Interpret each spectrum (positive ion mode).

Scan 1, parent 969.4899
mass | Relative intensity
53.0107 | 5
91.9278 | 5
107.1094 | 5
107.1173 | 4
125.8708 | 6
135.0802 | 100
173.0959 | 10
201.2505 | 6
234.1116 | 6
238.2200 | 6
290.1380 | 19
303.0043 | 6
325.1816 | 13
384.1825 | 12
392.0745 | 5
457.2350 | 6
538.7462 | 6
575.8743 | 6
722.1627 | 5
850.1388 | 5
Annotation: Not annotated. It comes off at 983 s.

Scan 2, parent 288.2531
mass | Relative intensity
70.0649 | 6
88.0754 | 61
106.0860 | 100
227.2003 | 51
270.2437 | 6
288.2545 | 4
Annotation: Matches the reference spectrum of Lauryl diethanolamide. Formula C16H33NO3, ion [M+H]+, structure CCCCCCCCCCCC(=O)N(CCO)CCO. The spectrum does not place double bonds or branches. It comes off at 983 s.
Peaks:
288.2545 = C16H34NO3+ (precursor)
227.2003 = C14H27O2+ (loss of C2H7NO)
106.0860 = C4H12NO2+
88.0754 = C4H10NO+
70.0649 = C4H8N+

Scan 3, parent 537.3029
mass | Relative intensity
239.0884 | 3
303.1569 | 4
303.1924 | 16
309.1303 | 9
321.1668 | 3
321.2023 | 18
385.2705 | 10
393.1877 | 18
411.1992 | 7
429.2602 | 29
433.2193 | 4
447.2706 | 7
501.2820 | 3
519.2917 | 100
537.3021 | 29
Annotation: Likely formula C27H46O9 ([M+Na]+, ion C27H46NaO9+). It comes off at 986 s.
Peaks:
537.3021 = C27H46NaO9+ (precursor)
519.2917 = C27H44NaO8+ (loss of H2O)
447.2706 = C24H40NaO6+ (loss of C3H6O3)
433.2193 = C22H34NaO7+
429.2602 = C24H38NaO5+
393.1877 = C19H30NaO7+
385.2705 = C23H38NaO3+
321.2023 = C17H30NaO4+
309.1303 = C14H22NaO6+
303.1924 = C17H28NaO3+

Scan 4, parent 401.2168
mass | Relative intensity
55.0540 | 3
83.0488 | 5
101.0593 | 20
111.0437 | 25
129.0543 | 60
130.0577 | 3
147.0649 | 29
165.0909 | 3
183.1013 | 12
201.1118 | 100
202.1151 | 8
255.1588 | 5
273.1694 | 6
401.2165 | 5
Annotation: Composition C20H33O8+; not identified further. Likely class: Carboxylic acids and derivatives. It comes off at 994 s.
Peaks:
401.2165 = C20H33O8+ (precursor)
273.1694 = C14H25O5+
255.1588 = C14H23O4+
201.1118 = C10H17O4+
183.1013 = C10H15O3+
147.0649 = C6H11O4+
129.0543 = C6H9O3+
111.0437 = C6H7O2+
101.0593 = C5H9O2+
83.0488 = C5H7O+

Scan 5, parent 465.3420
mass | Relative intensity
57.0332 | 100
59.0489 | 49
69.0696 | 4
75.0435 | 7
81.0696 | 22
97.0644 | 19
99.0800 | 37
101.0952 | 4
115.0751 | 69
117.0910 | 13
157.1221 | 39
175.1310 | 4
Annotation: Composition C24H49O8+; not identified further. It comes off at 999 s.
Peaks:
157.1221 = C9H17O2+
117.0910 = C6H13O2+
115.0751 = C6H11O2+
101.0952 = C6H13O+
99.0800 = C6H11O+
97.0644 = C6H9O+
81.0696 = C6H9+
75.0435 = C3H7O2+
69.0696 = C5H9+
59.0489 = C3H7O+
57.0332 = C3H5O+

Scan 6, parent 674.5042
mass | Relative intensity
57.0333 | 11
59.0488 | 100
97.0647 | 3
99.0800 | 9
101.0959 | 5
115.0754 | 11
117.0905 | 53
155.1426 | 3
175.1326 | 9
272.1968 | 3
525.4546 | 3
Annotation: Best structure, with high confidence: PPG (11), CC(O)COC(C)COC(C)COC(C)COC(C)COC(C)COC(C)COC(C)COC(C)COC(C)COC(C)CO (C33H68O12, [M+NH4]+). Likely class: Organooxygen compounds. It comes off at 1006 s.
Possible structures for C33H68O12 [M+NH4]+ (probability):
PPG (11), CC(O)COC(C)COC(C)COC(C)COC(C)COC(C)COC(C)COC(C)COC(C)COC(C)COC(C)CO, p=93%
none of these, p=7%
Peaks:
175.1326 = C9H19O3+
117.0905 = C6H13O2+
115.0754 = C6H11O2+
101.0959 = C6H13O+
99.0800 = C6H11O+
59.0488 = C3H7O+
57.0333 = C3H5O+

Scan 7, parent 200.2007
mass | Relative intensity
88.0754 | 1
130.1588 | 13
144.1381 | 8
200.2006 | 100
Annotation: Likely formula C12H25NO ([M+H]+, ion C12H26NO+). It comes off at 1013 s.
Possible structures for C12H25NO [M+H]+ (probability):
N,N-dibutylbutanamide, CCCCN(CCCC)C(=O)CCC, p=28%
N,N-dibutyl-2-methylpropanamide, CCCCN(CCCC)C(=O)C(C)C, p=14%
none of these, p=58%
Peaks:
200.2006 = C12H26NO+ (precursor)
144.1381 = C8H18NO+ (loss of C4H8)
130.1588 = C8H20N+ (loss of C4H6O)
88.0754 = C4H10NO+

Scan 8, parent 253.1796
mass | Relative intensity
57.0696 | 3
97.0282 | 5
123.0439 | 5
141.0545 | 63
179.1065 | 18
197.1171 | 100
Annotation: Likely formula C15H24O3 ([M+H]+, ion C15H25O3+). It comes off at 1020 s.
Possible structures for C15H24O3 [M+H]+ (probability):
5,7-ditert-butyl-8-oxabicyclo[3.2.1]octane-3,6-dione, CC(C)(C)C1C(=O)C2(C(C)(C)C)CC(=O)CC1O2, p=9%
CC(C)(C)CC(=O)C=CC=CC(=O)OC(C)(C)C (in silico), p=4%
none of these, p=87%
Peaks:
197.1171 = C11H17O3+ (loss of C4H8)
179.1065 = C11H15O2+ (loss of C4H10O)
141.0545 = C7H9O3+
123.0439 = C7H7O2+
97.0282 = C5H5O2+

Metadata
Source given for the study: environmental samples
Acquired on: Q Exactive
Study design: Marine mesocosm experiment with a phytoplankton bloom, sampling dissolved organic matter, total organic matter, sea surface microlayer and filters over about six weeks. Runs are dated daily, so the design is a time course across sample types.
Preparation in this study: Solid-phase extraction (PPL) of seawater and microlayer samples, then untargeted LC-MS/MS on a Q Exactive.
Sample metadata: extract: solid-phase extraction (PPL); setting: seaspray mesocosm; material: sea surface microlayer
Study: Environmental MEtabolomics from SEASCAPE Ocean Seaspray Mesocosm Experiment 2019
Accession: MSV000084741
